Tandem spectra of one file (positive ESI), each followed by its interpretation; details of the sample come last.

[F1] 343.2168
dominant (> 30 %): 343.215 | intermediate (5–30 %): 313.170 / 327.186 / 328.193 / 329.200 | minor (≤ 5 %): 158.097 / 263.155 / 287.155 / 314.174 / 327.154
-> Composition C24H27N2+; not identified further. Confidence 0.99. Retention time: 845 s.
Peaks:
- 158.097 C11H12N+
- 263.155 C18H19N2+ (loss of C6H8)
- 287.155 C20H19N2+ (loss of C4H8)
- 313.170 C22H21N2+ (loss of C2H6)
- 327.186 C23H23N2+ (loss of CH4)
- 328.193 C23H24N2+•
- 329.200 C23H25N2+ (loss of CH2)
- 343.215 C24H27N2+ (precursor)

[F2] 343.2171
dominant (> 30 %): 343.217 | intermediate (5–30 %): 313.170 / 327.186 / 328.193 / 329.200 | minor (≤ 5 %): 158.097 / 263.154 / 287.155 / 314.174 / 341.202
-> Composition C24H27N2+; not identified further. Confidence 0.99. Retention time: 857 s.
Peaks:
- 158.097 C11H12N+
- 263.154 C18H19N2+ (loss of C6H8)
- 287.155 C20H19N2+ (loss of C4H8)
- 313.170 C22H21N2+ (loss of C2H6)
- 327.186 C23H23N2+ (loss of CH4)
- 328.193 C23H24N2+•
- 329.200 C23H25N2+ (loss of CH2)
- 343.217 C24H27N2+ (precursor)

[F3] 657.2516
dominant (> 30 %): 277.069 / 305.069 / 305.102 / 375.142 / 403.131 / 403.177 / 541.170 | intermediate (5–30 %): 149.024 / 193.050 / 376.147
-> Ion C32H42NaO13+, likely [M+Na]+ of C32H42O13; structure open. Confidence 0.92. Retention time: 969 s.
Peaks:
- 149.024 C8H5O3+
- 193.050 C10H9O4+
- 277.069 C12H14NaO6+
- 305.102 C16H17O6+
- 375.142 C18H24NaO7+

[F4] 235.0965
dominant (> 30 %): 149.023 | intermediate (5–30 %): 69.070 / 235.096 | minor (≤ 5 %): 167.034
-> Composition C13H15O4+; not identified further. Confidence 0.99. Retention time: 882 s.
Peaks:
- 69.070 C5H9+
- 149.023 C8H5O3+ (loss of C5H10O)
- 167.034 C8H7O4+ (loss of C5H8)
- 235.096 C13H15O4+ (precursor)
Chance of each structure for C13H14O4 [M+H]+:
- O=C1OCCCCCOC(=O)c2ccccc21 (0.13)
- 4,4-dimethyl-3,5-dihydro-2,6-benzodioxonine-1,7-dione, CC1(C)COC(=O)c2ccccc2C(=O)OC1 (0.05)
- CC1(C)COC(=O)c2cccc(c2)C(=O)OC1 (0.04)
- other (0.78)

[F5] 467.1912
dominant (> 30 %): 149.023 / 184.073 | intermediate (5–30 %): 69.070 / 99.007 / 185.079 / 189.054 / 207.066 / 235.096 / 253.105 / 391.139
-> Unassigned. Retention time: 899 s.

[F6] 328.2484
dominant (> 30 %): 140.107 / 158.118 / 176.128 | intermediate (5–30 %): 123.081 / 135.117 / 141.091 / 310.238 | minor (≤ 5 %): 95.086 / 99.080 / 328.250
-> Level 3: C18H33NO4 | [M+H]+ | CC(C)CC1NC(=O)CCCCCCCC(C)OC(=O)CC1O or isomer. Retention time: 878 s.
Peaks:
- 123.081 C8H11O+
- 135.117 C10H15+
- 140.107 C8H14NO+
- 158.118 C8H16NO2+
- 176.128 C8H18NO3+
- 310.238 C18H32NO3+ (loss of H2O)
- 328.250 C18H34NO4+ (precursor)

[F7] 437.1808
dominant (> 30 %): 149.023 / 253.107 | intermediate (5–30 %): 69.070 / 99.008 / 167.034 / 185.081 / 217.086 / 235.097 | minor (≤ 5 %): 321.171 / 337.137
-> Composition C22H29O9+; not identified further. Confidence 0.94. Retention time: 947 s.
Peaks:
- 69.070 C5H9+
- 99.008 C4H3O3+
- 149.023 C8H5O3+
- 167.034 C8H7O4+
- 185.081 C9H13O4+
- 217.086 C13H13O3+
- 235.097 C13H15O4+
- 253.107 C13H17O5+
Chance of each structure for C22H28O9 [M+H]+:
- CC(C)(CO)COC(=O)c1ccc(C(=O)OCC(C)(C)COC(=O)C=CC(=O)O)cc1 (in silico) (0.13)
- other (0.87)

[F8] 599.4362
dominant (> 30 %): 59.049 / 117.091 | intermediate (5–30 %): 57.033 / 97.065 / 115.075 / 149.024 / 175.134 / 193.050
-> Level 2: PPG (10) | C30H62O11 | [M+H]+ | CC(O)COC(C)COC(C)COC(C)COC(C)COC(C)COC(C)COC(C)COC(C)COC(C)CO. (Organooxygen compounds). Retention time: 925 s.
Peaks:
- 57.033 C3H5O+
- 59.049 C3H7O+
- 115.075 C6H11O2+
- 117.091 C6H13O2+
- 175.134 C9H19O3+

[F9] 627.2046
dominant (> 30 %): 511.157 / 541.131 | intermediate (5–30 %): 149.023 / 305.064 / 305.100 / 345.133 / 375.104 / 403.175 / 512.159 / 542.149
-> Ion C30H36NaO13+, likely [M+Na]+ of C30H36O13; structure open. Class: Carboxylic acids and derivatives. Confidence 0.93. Retention time: 1014 s.
Peaks:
- 149.023 C8H5O3+
- 305.064 C13H14NaO7+
- 305.100 C14H18NaO6+
- 345.133 C19H21O6+
- 375.104 C17H20NaO8+
- 403.175 C22H27O7+
- 511.157 C25H28NaO10+
- 541.131 C25H26NaO12+ (loss of C5H10O)

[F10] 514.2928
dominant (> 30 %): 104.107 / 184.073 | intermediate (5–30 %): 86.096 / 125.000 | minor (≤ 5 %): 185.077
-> Level 3: LPC 18:5 | C26H44NO7P | [M+H]+. Retention time: 950 s.
Peaks:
- 86.096 C5H12N+
- 104.107 C5H14NO+
- 125.000 C2H6O4P+
- 184.073 C5H15NO4P+

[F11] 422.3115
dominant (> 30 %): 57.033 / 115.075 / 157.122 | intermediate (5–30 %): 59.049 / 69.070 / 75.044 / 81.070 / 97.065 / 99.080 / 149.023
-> Ion C21H44NO7+, likely [M+NH4]+ of C21H40O7; structure open. Confidence 0.92. Retention time: 960 s.
Peaks:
- 57.033 C3H5O+
- 59.049 C3H7O+
- 69.070 C5H9+
- 75.044 C3H7O2+
- 81.070 C6H9+
- 97.065 C6H9O+
- 99.080 C6H11O+
- 115.075 C6H11O2+
- 149.023 C8H5O3+
- 157.122 C9H17O2+

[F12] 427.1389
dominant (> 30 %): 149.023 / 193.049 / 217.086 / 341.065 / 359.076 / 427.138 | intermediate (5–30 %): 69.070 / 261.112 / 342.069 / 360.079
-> Ion C23H23O8+, likely [M+H]+ of C23H22O8; structure open. Confidence 0.82. Retention time: 887 s.
Peaks:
- 69.070 C5H9+
- 149.023 C8H5O3+
- 193.049 C10H9O4+
- 217.086 C13H13O3+
- 261.112 C15H17O4+
- 341.065 C18H13O7+ (loss of C5H10O)
- 359.076 C18H15O8+ (loss of C5H8)
- 427.138 C23H23O8+ (precursor)

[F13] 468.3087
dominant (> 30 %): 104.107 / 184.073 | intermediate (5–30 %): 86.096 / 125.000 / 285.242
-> Level 3: LPC 14:0 | C22H46NO7P | [M+H]+. Retention time: 1004 s.
Peaks:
- 86.096 C5H12N+
- 104.107 C5H14NO+
- 125.000 C2H6O4P+
- 184.073 C5H15NO4P+
- 285.242 C17H33O3+

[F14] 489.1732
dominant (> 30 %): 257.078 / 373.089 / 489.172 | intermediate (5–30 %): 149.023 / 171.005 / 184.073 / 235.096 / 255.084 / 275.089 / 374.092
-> Ion C23H30NaO10+, likely [M+Na]+ of C23H30O10; structure open. Confidence 0.95. Retention time: 849 s.
Peaks:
- 149.023 C8H5O3+
- 184.073 C9H12O4+•
- 235.096 C13H15O4+
- 255.084 C10H16NaO6+
- 257.078 C13H14NaO4+
- 275.089 C13H16NaO5+
- 373.089 C17H18NaO8+
- 489.172 C23H30NaO10+ (precursor)

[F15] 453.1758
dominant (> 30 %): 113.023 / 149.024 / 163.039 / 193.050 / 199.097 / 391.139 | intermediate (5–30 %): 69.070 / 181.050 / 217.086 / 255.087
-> Ion C22H29O10+, likely [M+H]+ of C22H28O10; structure open. Confidence 0.96. Retention time: 925 s.
Peaks:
- 69.070 C5H9+
- 113.023 C5H5O3+
- 149.024 C8H5O3+
- 163.039 C9H7O3+
- 181.050 C9H9O4+
- 193.050 C10H9O4+
- 199.097 C10H15O4+
- 217.086 C13H13O3+
- 255.087 C12H15O6+
- 391.139 C20H23O8+ (loss of C2H6O2)

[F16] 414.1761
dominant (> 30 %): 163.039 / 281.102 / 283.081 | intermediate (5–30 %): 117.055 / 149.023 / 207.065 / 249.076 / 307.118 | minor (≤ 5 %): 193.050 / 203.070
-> Ion C19H28NO9+, likely [M+NH4]+ of C19H24O9; structure open. Confidence 0.90. Retention time: 961 s.
Peaks:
- 117.055 C5H9O3+
- 149.023 C8H5O3+
- 163.039 C9H7O3+
- 193.050 C10H9O4+
- 207.065 C11H11O4+
- 249.076 C13H13O5+
- 281.102 C14H17O6+
- 283.081 C13H15O7+
- 307.118 C16H19O6+

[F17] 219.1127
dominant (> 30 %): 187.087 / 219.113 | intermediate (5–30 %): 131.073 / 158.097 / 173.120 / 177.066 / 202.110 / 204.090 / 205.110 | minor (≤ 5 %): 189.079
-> Ion C12H15N2O2+, likely [M+H]+ of C12H14N2O2; structure open. Confidence 0.95. Retention time: 996 s.
Peaks:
- 158.097 C11H12N+ (loss of CH3NO2)
- 177.066 C9H9N2O2+ (loss of C3H6)
- 187.087 C11H11N2O+ (loss of CH4O)
- 204.090 C11H12N2O2+•
- 219.113 C12H15N2O2+ (precursor)
Chance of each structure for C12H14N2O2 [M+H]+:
- 2,2,4-trimethyl-6-nitro-1H-quinoline, CC1=CC(C)(C)Nc2ccc([N+](=O)[O-])cc21 (0.31)
- 2,2,4-trimethyl-7-nitro-1H-quinoline, CC1=CC(C)(C)Nc2cc([N+](=O)[O-])ccc21 (0.21)
- 1,3,3-trimethyl-2-methylidene-5-nitroindole, C=C1N(C)c2ccc([N+](=O)[O-])cc2C1(C)C (0.06)
- other (0.42)

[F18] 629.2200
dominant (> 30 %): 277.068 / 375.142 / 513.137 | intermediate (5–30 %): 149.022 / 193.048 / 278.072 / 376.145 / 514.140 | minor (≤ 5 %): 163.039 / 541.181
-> Ion C30H38NaO13+, likely [M+Na]+ of C30H38O13; structure open. Confidence 0.95. Retention time: 849 s.
Peaks:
- 149.022 C8H5O3+
- 163.039 C9H7O3+
- 277.068 C12H14NaO6+
- 375.142 C18H24NaO7+
- 513.137 C24H26NaO11+

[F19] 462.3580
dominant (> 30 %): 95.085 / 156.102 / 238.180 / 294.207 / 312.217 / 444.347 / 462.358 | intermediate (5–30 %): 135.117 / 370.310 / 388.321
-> Composition C28H48NO4+; not identified further. Confidence 0.99. Retention time: 865 s.
Peaks:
- 95.085 C7H11+
- 135.117 C10H15+
- 156.102 C8H14NO2+
- 238.180 C14H24NO2+
- 294.207 C17H28NO3+
- 312.217 C17H30NO4+
- 370.310 C25H40NO+ (loss of C3H8O3)
- 388.321 C25H42NO2+ (loss of C3H6O2)
- 444.347 C28H46NO3+ (loss of H2O)
- 462.358 C28H48NO4+ (precursor)

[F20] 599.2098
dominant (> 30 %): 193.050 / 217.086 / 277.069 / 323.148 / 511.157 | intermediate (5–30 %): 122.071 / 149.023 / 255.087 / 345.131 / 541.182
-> Ion C29H36NaO12+, likely [M+Na]+ of C29H36O12; structure open. Confidence 0.93. Retention time: 901 s.
Peaks:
- 149.023 C8H5O3+
- 193.050 C10H9O4+
- 217.086 C13H13O3+
- 255.087 C12H15O6+
- 277.069 C12H14NaO6+
- 323.148 C17H23O6+
- 345.131 C17H22NaO6+
- 511.157 C25H28NaO10+ (loss of C4H8O2)
Chance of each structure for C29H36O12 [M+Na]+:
- CC(C)(COC(=O)c1ccc(C(=O)OCCOCCO)cc1)COC(=O)c1ccc(C(=O)OCCOCCO)cc1 (in silico) (0.16)
- other (0.84)

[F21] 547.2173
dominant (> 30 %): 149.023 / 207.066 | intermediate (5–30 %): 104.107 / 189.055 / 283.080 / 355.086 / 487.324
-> Ion C28H35O11+, likely [M+H]+ of C28H34O11; structure open. Another ion of the same compound would help confirm this. Confidence 0.90. Retention time: 964 s.
Peaks:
- 149.023 C8H5O3+
- 189.055 C11H9O3+
- 207.066 C11H11O4+

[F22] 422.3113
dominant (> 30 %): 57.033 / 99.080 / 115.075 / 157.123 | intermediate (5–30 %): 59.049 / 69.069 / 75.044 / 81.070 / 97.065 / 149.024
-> Ion C21H44NO7+, likely [M+NH4]+ of C21H40O7; structure open. Confidence 0.92. Retention time: 951 s.
Peaks:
- 57.033 C3H5O+
- 59.049 C3H7O+
- 69.069 C5H9+
- 75.044 C3H7O2+
- 81.070 C6H9+
- 97.065 C6H9O+
- 99.080 C6H11O+
- 115.075 C6H11O2+
- 149.024 C8H5O3+
- 157.123 C9H17O2+

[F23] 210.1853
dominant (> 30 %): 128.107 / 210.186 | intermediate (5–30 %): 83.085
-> Composition C13H24NO+; not identified further. Confidence 1.00. Retention time: 978 s.
Peaks:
- 83.085 C6H11+
- 128.107 C7H14NO+ (loss of C6H10)
- 210.186 C13H24NO+ (precursor)
Chance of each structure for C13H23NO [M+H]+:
- N,N-dicyclohexylformamide, O=CN(C1CCCCC1)C1CCCCC1 (0.22)
- N-cyclohexylcyclohexanecarboxamide, O=C(NC1CCCCC1)C1CCCCC1 (0.05)
- other (0.73)

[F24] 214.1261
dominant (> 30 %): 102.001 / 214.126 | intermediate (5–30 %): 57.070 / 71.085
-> C11H19NOS, seen as [M+H]+; assigned to Octhilinone, CCCCCCCCn1sccc1=O. Confidence 0.97. Retention time: 912 s.
Peaks:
- 57.070 C4H9+ from *CCCC
- 71.085 C5H11+ from *CCCCC
- 102.001 C3H4NOS+
- 214.126 C11H20NOS+ (precursor)
Chance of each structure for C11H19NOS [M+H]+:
- Octhilinone, CCCCCCCCn1sccc1=O (0.97)
- other (0.03)

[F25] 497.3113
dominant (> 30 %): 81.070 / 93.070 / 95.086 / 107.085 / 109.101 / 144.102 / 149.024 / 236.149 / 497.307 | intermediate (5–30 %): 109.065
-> Composition C27H45O8+; not identified further. Confidence 0.98. Retention time: 988 s.
Peaks:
- 81.070 C6H9+
- 93.070 C7H9+
- 95.086 C7H11+
- 107.085 C8H11+
- 109.065 C7H9O+
- 109.101 C8H13+
- 149.024 C8H5O3+
- 497.307 C27H45O8+ (precursor)

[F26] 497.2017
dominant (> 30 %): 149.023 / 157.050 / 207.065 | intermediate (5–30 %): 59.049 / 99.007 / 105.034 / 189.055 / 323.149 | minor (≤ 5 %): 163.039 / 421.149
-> Composition C24H33O11+; not identified further. Confidence 0.93. Retention time: 871 s.
Peaks:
- 59.049 C3H7O+
- 99.007 C4H3O3+
- 105.034 C7H5O+
- 149.023 C8H5O3+
- 157.050 C7H9O4+
- 163.039 C9H7O3+
- 189.055 C11H9O3+
- 207.065 C11H11O4+
- 323.149 C17H23O6+

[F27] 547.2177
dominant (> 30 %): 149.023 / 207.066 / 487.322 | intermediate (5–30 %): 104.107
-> Ion C28H35O11+, likely [M+H]+ of C28H34O11; structure open. Another ion of the same compound would help confirm this. Confidence 0.90. Retention time: 965 s.
Peaks:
- 149.023 C8H5O3+
- 207.066 C11H11O4+

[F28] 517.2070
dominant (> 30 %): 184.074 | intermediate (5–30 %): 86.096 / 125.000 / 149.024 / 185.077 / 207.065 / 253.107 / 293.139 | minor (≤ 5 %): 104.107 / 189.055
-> No annotation. Retention time: 954 s.

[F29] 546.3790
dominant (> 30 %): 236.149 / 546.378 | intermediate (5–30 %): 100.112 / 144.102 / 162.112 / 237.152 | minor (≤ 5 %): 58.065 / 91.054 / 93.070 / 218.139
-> Lipid: LDGTS 22:6 (C32H51NO6, [M+H]+). Retention time: 1006 s.
Peaks:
- 58.065 C3H8N+
- 91.054 C7H7+
- 93.070 C7H9+
- 100.112 C6H14N+
- 144.102 C7H14NO2+
- 162.112 C7H16NO3+
- 218.139 C10H20NO4+
- 236.149 C10H22NO5+
- 546.378 C32H52NO6+ (precursor)

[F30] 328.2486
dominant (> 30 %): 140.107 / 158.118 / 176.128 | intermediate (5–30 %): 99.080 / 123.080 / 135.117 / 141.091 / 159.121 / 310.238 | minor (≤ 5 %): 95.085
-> Level 2: C18H33NO4 | [M+H]+ | C1CCCC(=O)NC(CC(C)C)C(O)CC(=O)OC(C)CCC1. Retention time: 869 s.
Peaks:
- 123.080 C8H11O+
- 135.117 C10H15+
- 140.107 C8H14NO+
- 158.118 C8H16NO2+
- 176.128 C8H18NO3+
- 310.238 C18H32NO3+ (loss of H2O)

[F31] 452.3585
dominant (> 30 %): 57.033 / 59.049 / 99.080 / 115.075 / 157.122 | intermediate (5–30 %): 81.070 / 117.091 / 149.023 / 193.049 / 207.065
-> Ion C23H50NO7+, likely [M+NH4]+ of C23H46O7; structure open. Class: Organooxygen compounds. Confidence 0.92. Retention time: 915 s.
Peaks:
- 57.033 C3H5O+
- 59.049 C3H7O+
- 81.070 C6H9+
- 99.080 C6H11O+
- 115.075 C6H11O2+
- 117.091 C6H13O2+
- 157.122 C9H17O2+

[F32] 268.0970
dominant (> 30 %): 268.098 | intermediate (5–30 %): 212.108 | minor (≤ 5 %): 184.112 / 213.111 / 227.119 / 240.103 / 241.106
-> Composition C16H14NO3+; not identified further. Class: Coumarins and derivatives. Confidence 0.99. Retention time: 936 s.
Peaks:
- 184.112 C13H14N+ (loss of C3O3)
- 212.108 C14H14NO+ (loss of C2O2)
- 240.103 C15H14NO2+ (loss of CO)
- 268.098 C16H14NO3+ (precursor)
Chance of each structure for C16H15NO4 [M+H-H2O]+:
- Coumarin 343, O=C(O)c1cc2cc3c4c(c2oc1=O)CCCN4CCC3 (0.30)
- other (0.70)

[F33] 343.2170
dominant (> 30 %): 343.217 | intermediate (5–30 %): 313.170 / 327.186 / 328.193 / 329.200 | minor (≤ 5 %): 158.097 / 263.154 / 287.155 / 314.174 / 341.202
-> Composition C24H27N2+; not identified further. Confidence 0.99. Retention time: 857 s.
Peaks:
- 158.097 C11H12N+
- 263.154 C18H19N2+ (loss of C6H8)
- 287.155 C20H19N2+ (loss of C4H8)
- 313.170 C22H21N2+ (loss of C2H6)
- 327.186 C23H23N2+ (loss of CH4)
- 328.193 C23H24N2+•
- 329.200 C23H25N2+ (loss of CH2)
- 343.217 C24H27N2+ (precursor)

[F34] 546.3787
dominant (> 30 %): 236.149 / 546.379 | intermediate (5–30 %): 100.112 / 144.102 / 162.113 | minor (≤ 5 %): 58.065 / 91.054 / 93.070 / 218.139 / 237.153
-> LDGTS 22:6, C32H51NO6, [M+H]+; lyso-DGTS or lyso-DGTA betaine lipid by its class-specific fragments. Retention time: 1008 s.
Peaks:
- 58.065 C3H8N+
- 91.054 C7H7+
- 93.070 C7H9+
- 100.112 C6H14N+
- 144.102 C7H14NO2+
- 162.113 C7H16NO3+
- 218.139 C10H20NO4+
- 236.149 C10H22NO5+
- 546.379 C32H52NO6+ (precursor)

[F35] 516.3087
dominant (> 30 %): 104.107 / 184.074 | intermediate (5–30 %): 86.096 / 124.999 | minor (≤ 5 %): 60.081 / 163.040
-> LPC 18:4, C26H46NO7P, [M+H]+; lysophosphatidylcholine by its class-specific fragments. Retention time: 984 s.
Peaks:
- 86.096 C5H12N+
- 104.107 C5H14NO+
- 124.999 C2H6O4P+
- 184.074 C5H15NO4P+

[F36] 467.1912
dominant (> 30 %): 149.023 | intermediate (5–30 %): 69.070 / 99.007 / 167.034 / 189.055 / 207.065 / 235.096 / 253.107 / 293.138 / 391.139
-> Composition C23H31O10+; not identified further. Confidence 0.95. Retention time: 905 s.
Peaks:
- 69.070 C5H9+
- 99.007 C4H3O3+
- 149.023 C8H5O3+
- 167.034 C8H7O4+
- 189.055 C11H9O3+
- 207.065 C11H11O4+
- 235.096 C13H15O4+
- 253.107 C13H17O5+
- 293.138 C16H21O5+
- 391.139 C20H23O8+ (loss of C3H8O2)

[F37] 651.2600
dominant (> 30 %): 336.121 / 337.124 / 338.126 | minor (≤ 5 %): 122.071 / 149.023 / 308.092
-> No annotation. Retention time: 943 s.

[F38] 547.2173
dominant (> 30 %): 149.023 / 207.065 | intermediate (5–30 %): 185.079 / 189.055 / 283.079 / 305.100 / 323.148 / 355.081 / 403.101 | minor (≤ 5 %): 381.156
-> Ion C28H35O11+, likely [M+H]+ of C28H34O11; structure open. Another ion of the same compound would help confirm this. Confidence 0.90. Retention time: 955 s.
Peaks:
- 149.023 C8H5O3+
- 189.055 C11H9O3+
- 207.065 C11H11O4+
- 323.148 C17H23O6+
- 355.081 C19H15O7+

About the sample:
Source given for the study: environmental samples
Acquired on: Q Exactive
Preparation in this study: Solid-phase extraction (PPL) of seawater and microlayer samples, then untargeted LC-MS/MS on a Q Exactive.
Setting: seaspray mesocosm
Material: total organic matter
Extract: solid-phase extraction (PPL)
Dataset: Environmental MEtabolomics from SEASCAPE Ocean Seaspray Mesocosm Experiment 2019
